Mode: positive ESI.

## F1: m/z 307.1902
> 233.1537 | 1000 C15H21O2+
> 251.0468 | 306
> 307.1909 | 213 precursor
> 177.0913 | 94 C11H13O2+
> 95.0860 | 60 C7H11+
> 133.1013 | 59 C10H13+
> 271.1695 | 59 C18H23O2+
> 119.0860 | 58 C9H11+
> 145.1011 | 55
> 289.2165 | 54
> 109.1013 | 54 C8H13+
> 171.1174 | 54 C13H15+
> 173.1326 | 52 C13H17+
> 107.0863 | 52 C8H11+
> 159.1167 | 51 C12H15+
> 289.1811 | 48 C18H25O3+
> 93.0705 | 43 C7H9+
> 121.1017 | 43 C9H13+
> 123.0808 | 42 C8H11O+
> 157.1017 | 42
> 123.1170 | 41 C9H15+
-> Composition C18H27O4+; not identified further. It comes off at 10.2 min.

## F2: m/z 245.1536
> 245.1535 | 1000 precursor
> 227.1430 | 226 C16H19O+
> 199.1481 | 154 C15H19+
> 185.1330 | 122 C14H17+
> 157.1013 | 104
> 171.1169 | 95 C13H15+
> 159.1167 | 77 C12H15+
> 203.1060 | 70
> 145.1013 | 70
> 189.0905 | 53
> 133.1014 | 50 C10H13+
> 95.0860 | 49 C7H11+
> 161.0960 | 49 C11H13O+
> 187.1114 | 49 C13H15O+
> 189.1278 | 48 C13H17O+
> 143.0855 | 47 C11H11+
> 147.0801 | 47 C10H11O+
> 147.1170 | 45 C11H15+
> 203.1432 | 44 C14H19O+
> 151.0751 | 41 C9H11O2+
> 119.0855 | 40 C9H11+
> 163.0754 | 40 C10H11O2+
-> Composition C16H21O2+; not identified further. It comes off at 10.2 min.

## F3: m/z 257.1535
> 137.0598 | 1000 C8H9O2+
> 257.1535 | 427 precursor
> 239.1428 | 109 C17H19O+
> 119.0858 | 84 C9H11+
> 211.1483 | 70 C16H19+
> 109.0651 | 63 C7H9O+
> 95.0496 | 51 C6H7O+
-> Composition C17H21O2+; not identified further. It comes off at 10.2 min.

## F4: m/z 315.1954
> 315.1963 | 1000 precursor
> 269.1901 | 745 C19H25O+
> 259.1096 | 738
> 297.1847 | 705 C20H25O2+
> 187.1117 | 312 C13H15O+
> 107.0859 | 236 C8H11+
> 133.1014 | 171 C10H13+
> 109.1017 | 167 C8H13+
> 255.1741 | 158 C18H23O+
> 95.0862 | 153 C7H11+
> 81.0706 | 152 C6H9+
> 145.1012 | 141
> 119.0858 | 139 C9H11+
> 171.1169 | 136 C13H15+
> 149.0961 | 133 C10H13O+
> 213.1277 | 132 C15H17O+
> 159.1171 | 132 C12H15+
> 199.1117 | 130 C14H15O+
> 121.1015 | 129 C9H13+
> 283.1695 | 127 C19H23O2+
> 105.0704 | 120 C8H9+
> 185.1331 | 117 C14H17+
-> Composition C20H27O3+; not identified further. May be an in-source fragment. It comes off at 10.3 min.

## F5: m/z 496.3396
> 184.0733 | 1000 C5H15NO4P+
> 104.1074 | 862 C5H14NO+
> 86.0970 | 197 C5H12N+
> 496.3407 | 185 precursor
> 478.3298 | 102 C24H49NO6P+
> 124.9999 | 89 C2H6O4P+
-> LPC 16:0, C24H50NO7P, [M+H]+; lysophosphatidylcholine by its class-specific fragments. It comes off at 10.3 min.

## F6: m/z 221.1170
> 221.1164 | 1000 precursor
> 161.0960 | 453 C11H13O+
> 165.0546 | 394 C9H9O3+
> 137.0597 | 355 C8H9O2+
> 175.1118 | 319 C12H15O+
> 193.1224 | 216 C12H17O2+
> 85.0290 | 214 C4H5O2+
> 133.1012 | 157 C10H13+
> 179.1065 | 140 C11H15O2+
> 151.1118 | 111 C10H15O+
> 137.0960 | 95 C9H13O+
> 203.1071 | 90 C13H15O2+
> 119.0855 | 75 C9H11+
> 147.1165 | 67 C11H15+
> 95.0857 | 60 C7H11+
> 151.0751 | 56 C9H11O2+
> 125.0594 | 54 C7H9O2+
> 165.0903 | 54
> 107.0857 | 53 C8H11+
> 105.0701 | 49 C8H9+
> 175.1475 | 46
> 161.1320 | 46
-> Composition C13H17O3+; not identified further. It comes off at 10.3 min.

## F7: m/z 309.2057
> 221.1171 | 1000 C13H17O3+
> 115.0392 | 909 C5H7O3+
> 85.0290 | 852 C4H5O2+
> 253.1433 | 407 C14H21O4+
> 175.1118 | 335 C12H15O+
> 193.1223 | 211 C12H17O2+
> 87.0446 | 146 C4H7O2+
> 203.1067 | 121
> 161.0960 | 112 C11H13O+
> 309.2087 | 111 precursor
> 165.0546 | 108 C9H9O3+
> 133.1013 | 95 C10H13+
> 137.0599 | 66 C8H9O2+
> 197.0809 | 66 C10H13O4+
> 119.0856 | 47 C9H11+
> 179.1066 | 43 C11H15O2+
> 133.0650 | 42 C9H9O+
-> Composition C18H29O4+; not identified further. It comes off at 10.3 min.

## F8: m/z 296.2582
> 279.2317 | 1000 C18H31O2+
> 153.1274 | 647 C10H17O+
> 81.0704 | 453 C6H9+
> 95.0860 | 433 C7H11+
> 135.1169 | 416 C10H15+
> 107.0859 | 345 C8H11+
> 261.2213 | 336 C18H29O+
> 121.1014 | 327 C9H13+
> 109.1015 | 307 C8H13+
> 93.0704 | 306 C7H9+
> 83.0861 | 270 C6H11+
> 296.2590 | 241 precursor
> 243.2108 | 206 C18H27+
> 233.2263 | 184 C17H29+
> 123.1171 | 152 C9H15+
> 79.0549 | 144 C6H7+
> 149.1326 | 135 C11H17+
> 170.1174 | 101 C9H16NO2+
> 135.0805 | 98 C9H11O+
> 137.1324 | 95 C10H17+
> 251.2367 | 93 C17H31O+
> 97.0652 | 93 C6H9O+
-> Composition C18H34NO2+; not identified further. It comes off at 10.3 min.

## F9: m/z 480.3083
> 339.2893 | 1000 C21H39O3+
> 95.0859 | 107 C7H11+
> 308.2946 | 106 C20H38NO+
> 155.0106 | 90 C3H8O5P+
> 81.0705 | 81 C6H9+
> 109.1016 | 75 C8H13+
> 121.1014 | 68 C9H13+
> 107.0861 | 56 C8H11+
> 83.0863 | 54 C6H11+
> 265.2534 | 48 C18H33O+
> 93.0702 | 47 C7H9+
> 135.1169 | 45 C10H15+
> 137.0598 | 41 C8H9O2+
> 149.1330 | 41 C11H17+
-> Lipid: LPE 18:1 (C23H46NO7P, [M+H]+). It comes off at 10.3 min.

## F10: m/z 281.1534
> 281.1542 | 1000 precursor
> 263.1436 | 503 C19H19O+
> 175.0754 | 425 C11H11O2+
> 95.0861 | 403 C7H11+
> 235.1490 | 369 C18H19+
> 81.0705 | 253 C6H9+
> 121.1015 | 238 C9H13+
> 109.1016 | 220 C8H13+
> 221.1335 | 205 C17H17+
> 133.1013 | 196 C10H13+
> 147.1169 | 189 C11H15+
> 249.1814 | 183
> 93.0706 | 181 C7H9+
> 107.0858 | 172 C8H11+
> 105.0337 | 169 C7H5O+
> 105.0704 | 168 C8H9+
> 119.0854 | 155 C9H11+
> 157.1014 | 143
> 245.1547 | 126
> 135.1173 | 126 C10H15+
> 159.1174 | 124 C12H15+
> 83.0862 | 119 C6H11+
-> Composition C19H21O2+; not identified further. It comes off at 10.3 min.

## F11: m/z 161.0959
> 161.0961 | 1000 precursor
> 105.0703 | 268 C8H9+
> 133.1013 | 243 C10H13+
> 146.0727 | 92 C10H10O+•
> 91.0547 | 60 C7H7+
> 131.0857 | 42 C10H11+
> 121.0650 | 36 C8H9O+
> 133.0650 | 35
> 93.0704 | 26 C7H9+
> 128.0623 | 21
> 117.0702 | 16 C9H9+
> 118.0779 | 14
> 115.0545 | 13 C9H7+
> 79.0548 | 13 C6H7+
> 145.0649 | 13 C10H9O+
> 143.0856 | 12 C11H11+
-> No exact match. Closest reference: 4-Phenyl-3-buten-2-one, CC(=O)C=Cc1ccccc1 ([M+H]+ 147.0804), shifted by +14.0157 (+CH2). Ion C11H13O+, neutral C11H12O. Likely change: one more CH2 (methylated form or homolog). Treat the relationship as a lead only. Possibly an in-source product of F6. It comes off at 10.3 min.

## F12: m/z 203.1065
> 161.0960 | 1000 C11H13O+
> 203.1066 | 504 precursor
> 175.1117 | 192 C12H15O+
> 133.1012 | 44 C10H13+
-> Composition C13H15O2+; not identified further. It comes off at 10.3 min.

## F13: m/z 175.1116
> 175.1116 | 1000 precursor
> 119.0857 | 273 C9H11+
> 133.1010 | 152 C10H13+
> 105.0703 | 142 C8H9+
> 160.0888 | 135 C11H12O+•
> 147.0805 | 129 C10H11O+
> 147.1168 | 116 C11H15+
> 151.9383 | 104
> 133.0650 | 85 C9H9O+
> 142.0775 | 74 C11H10+•
> 157.1009 | 72
> 121.0648 | 56 C8H9O+
> 133.9272 | 50
> 92.9006 | 45
> 91.0546 | 44 C7H7+
> 129.0701 | 40 C10H9+
> 146.0730 | 37 C10H10O+•
> 145.0645 | 29 C10H9O+
> 133.8418 | 25
> 94.8892 | 24
> 144.9465 | 24
> 85.9814 | 23
-> Composition C12H15O+; not identified further. It comes off at 10.4 min.

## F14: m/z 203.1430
> 203.1431 | 1000 precursor
> 185.1325 | 299 C14H17+
> 170.1089 | 133 C13H14+•
> 161.0960 | 86 C11H13O+
> 157.1012 | 61
> 119.0858 | 33 C9H11+
> 161.1324 | 25 C12H17+
> 175.1117 | 18 C12H15O+
> 143.0857 | 16 C11H11+
> 159.1169 | 14 C12H15+
-> Composition C14H19O+; not identified further. It comes off at 10.4 min.

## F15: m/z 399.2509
> 199.0729 | 1000 C6H16O5P+
> 299.1616 | 345
> 83.0861 | 277 C6H11+
> 98.9846 | 263 H4O4P+
> 101.0965 | 262 C6H13O+ from *CCOCCCC
> 143.0104 | 198 C2H8O5P+
> 125.0000 | 82 C2H6O4P+
> 399.2519 | 50 precursor
-> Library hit: Tri(butoxyethyl)phosphate; C18H39O7P; [M+H]+; CCCCOCCOP(=O)(OCCOCCCC)OCCOCCCC. Class: Organic phosphoric acids and derivatives. It comes off at 10.4 min.

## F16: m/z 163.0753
> 105.0339 | 1000 C7H5O+
> 163.0754 | 533 precursor
> 121.0650 | 147 C8H9O+
-> Composition C10H11O2+; not identified further. It comes off at 10.4 min.

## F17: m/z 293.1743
> 293.1745 | 1000 precursor
> 237.1120 | 594 C13H17O4+
> 209.1171 | 202 C12H17O3+
> 181.0494 | 156 C9H9O4+
> 191.1066 | 95 C12H15O2+
> 251.1276 | 77 C14H19O4+
> 219.1015 | 70 C13H15O3+
> 153.0546 | 60 C8H9O3+
> 111.0443 | 45 C6H7O2+
> 173.0961 | 33
> 149.1324 | 32 C11H17+
> 163.1116 | 30 C11H15O+
> 107.0858 | 29 C8H11+
> 149.0961 | 29 C10H13O+
> 159.0804 | 27 C11H11O+
> 195.1014 | 26 C11H15O3+
-> Ion C17H25O4+, likely [M+H]+ of C17H24O4; structure open. It comes off at 10.4 min.

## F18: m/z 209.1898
> 209.1899 | 1000 precursor
> 167.1431 | 292 C11H19O+
> 153.1275 | 234 C10H17O+
> 111.0808 | 191 C7H11O+
> 125.0963 | 154 C8H13O+
> 95.0860 | 128 C7H11+
> 83.0497 | 99 C5H7O+
> 135.1170 | 89 C10H15+
> 109.1015 | 74 C8H13+
> 97.0652 | 61 C6H9O+
> 107.0858 | 60 C8H11+
> 123.0806 | 59 C8H11O+
> 139.1119 | 54 C9H15O+
> 83.0861 | 47 C6H11+
> 121.1015 | 45 C9H13+
> 111.1171 | 33 C8H15+
> 93.0703 | 30 C7H9+
> 149.1324 | 30 C11H17+
> 166.1352 | 25
> 123.1170 | 24 C9H15+
> 193.1225 | 20
> 81.0706 | 14 C6H9+
-> Composition C14H25O+; not identified further. It comes off at 10.4 min.

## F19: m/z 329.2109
> 329.2110 | 1000 precursor
> 219.1380 | 603 C14H19O2+
> 311.1989 | 352
> 297.1858 | 343 C20H25O2+
> 121.1013 | 304 C9H13+
> 81.0704 | 276 C6H9+
> 95.0860 | 238 C7H11+
> 268.2628 | 227
> 145.1012 | 226
> 133.1013 | 214 C10H13+
> 109.1016 | 211 C8H13+
> 85.0654 | 200 C5H9O+
> 107.0858 | 195 C8H11+
> 119.0860 | 179 C9H11+
> 105.0701 | 178 C8H9+
> 171.1176 | 175 C13H15+
> 297.1490 | 169
> 157.1014 | 165
> 135.1170 | 161 C10H15+
> 159.1171 | 161 C12H15+
> 213.1279 | 156 C15H17O+
> 109.0652 | 154 C7H9O+
-> Composition C21H29O3+; not identified further. It comes off at 10.5 min.

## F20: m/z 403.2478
> 133.1013 | 1000 C10H13+
> 95.0860 | 761 C7H11+
> 161.1326 | 473 C12H17+
> 169.0860 | 386 C9H13O3+
> 137.0962 | 318 C9H13O+
> 119.0858 | 301 C9H11+
> 105.0703 | 285 C8H9+
> 107.0859 | 230 C8H11+
> 109.1016 | 225 C8H13+
> 131.0858 | 214 C10H11+
> 151.0757 | 205 C9H11O2+
> 403.2513 | 205 precursor
> 149.0961 | 196 C10H13O+
> 177.0910 | 193 C11H13O2+
> 195.1020 | 181 C11H15O3+
> 385.2371 | 178
> 93.0704 | 173 C7H9+
> 79.0550 | 168 C6H7+
> 123.0807 | 156 C8H11O+
> 91.0546 | 149 C7H7+
> 121.1017 | 146 C9H13+
> 135.0805 | 145 C9H11O+
-> Composition C24H35O5+; not identified further. It comes off at 10.5 min.

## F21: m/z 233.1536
> 233.1541 | 1000 precursor
> 177.1274 | 511 C12H17O+
> 109.0287 | 443 C6H5O2+
> 191.1432 | 154 C13H19O+
> 123.1170 | 109 C9H15+
> 173.1327 | 106 C13H17+
> 177.0910 | 96 C11H13O2+
> 121.0649 | 90 C8H9O+
> 159.1167 | 89 C12H15+
> 107.0860 | 82 C8H11+
> 217.1602 | 77
> 145.1012 | 70
> 135.0802 | 70 C9H11O+
> 149.0958 | 67 C10H13O+
> 121.1012 | 65 C9H13+
> 93.0703 | 65 C7H9+
> 95.0858 | 63 C7H11+
> 131.0855 | 61 C10H11+
> 163.1115 | 58 C11H15O+
> 173.0955 | 58
> 149.1328 | 57 C11H17+
> 81.0704 | 53 C6H9+
-> Composition C15H21O2+; not identified further. It comes off at 10.5 min.

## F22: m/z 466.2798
> 237.1120 | 1000 C13H17O4+
> 293.1746 | 480 C17H25O4+
> 209.1171 | 368 C12H17O3+
> 111.0808 | 242 C7H11O+
> 139.0754 | 130 C8H11O2+
> 449.2532 | 115 C25H37O7+
> 181.0493 | 84 C9H9O4+
> 191.1067 | 53 C12H15O2+
> 219.1013 | 41 C13H15O3+
-> Ion C25H40NO7+, likely [M+NH4]+ of C25H36O7; structure open. It comes off at 10.6 min.

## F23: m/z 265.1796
> 265.1817 | 1000 precursor
> 95.0859 | 950 C7H11+
> 81.0706 | 590 C6H9+
> 247.1502 | 533
> 195.1170 | 479 C15H15+
> 247.2057 | 477
> 121.1013 | 454 C9H13+
> 109.1015 | 446 C8H13+
> 145.1016 | 418
> 123.0807 | 410 C8H11O+
> 135.1169 | 385 C10H15+
> 107.0857 | 381 C8H11+
> 119.0857 | 332 C9H11+
> 233.1183 | 313
> 223.1488 | 311
> 149.1328 | 289 C11H17+
> 181.1021 | 288 C14H13+
> 237.1646 | 266
> 105.0700 | 262 C8H9+
> 209.1159 | 262
> 232.1244 | 258
> 131.0860 | 249 C10H11+
-> Composition C16H25O3+; not identified further. It comes off at 10.6 min.
Possible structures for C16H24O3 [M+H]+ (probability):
COC(=O)C1OC1(C)C=CC1C(C)=CCCC1(C)C (0.19)
not listed (0.81)

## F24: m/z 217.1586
> 217.1589 | 1000 precursor
> 171.1169 | 126 C13H15+
> 80.9485 | 120
> 199.1481 | 112 C15H19+
> 157.1010 | 78
> 161.0964 | 61 C11H13O+
> 133.1013 | 59 C10H13+
> 147.1165 | 43 C11H15+
> 119.0858 | 43 C9H11+
> 175.1116 | 35 C12H15O+
> 173.1326 | 33 C13H17+
> 159.1167 | 30 C12H15+
> 143.0855 | 30 C11H11+
> 145.1013 | 27
> 95.0860 | 27 C7H11+
> 175.1478 | 22 C13H19+
> 105.0703 | 21 C8H9+
> 170.1092 | 20 C13H14+•
> 199.1116 | 20
> 91.0547 | 19 C7H7+
> 184.1247 | 19 C14H16+•
> 161.1324 | 18 C12H17+
-> Composition C15H21O+; not identified further. It comes off at 10.6 min.

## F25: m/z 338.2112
> 294.2216 | 1000 C21H28N+
> 320.2009 | 562 C22H26NO+
> 338.2115 | 537 precursor
> 302.1903 | 169 C22H24N+
> 292.2057 | 60
> 187.1479 | 49 C14H19+
> 246.1275 | 45
-> Composition C22H28NO2+; not identified further. It comes off at 10.7 min.

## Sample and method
Source given for the study: environmental samples
MS platform: Q Exactive
Preparation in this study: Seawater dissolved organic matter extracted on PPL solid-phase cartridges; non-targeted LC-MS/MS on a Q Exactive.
Extract: PPL solid-phase extraction
Material: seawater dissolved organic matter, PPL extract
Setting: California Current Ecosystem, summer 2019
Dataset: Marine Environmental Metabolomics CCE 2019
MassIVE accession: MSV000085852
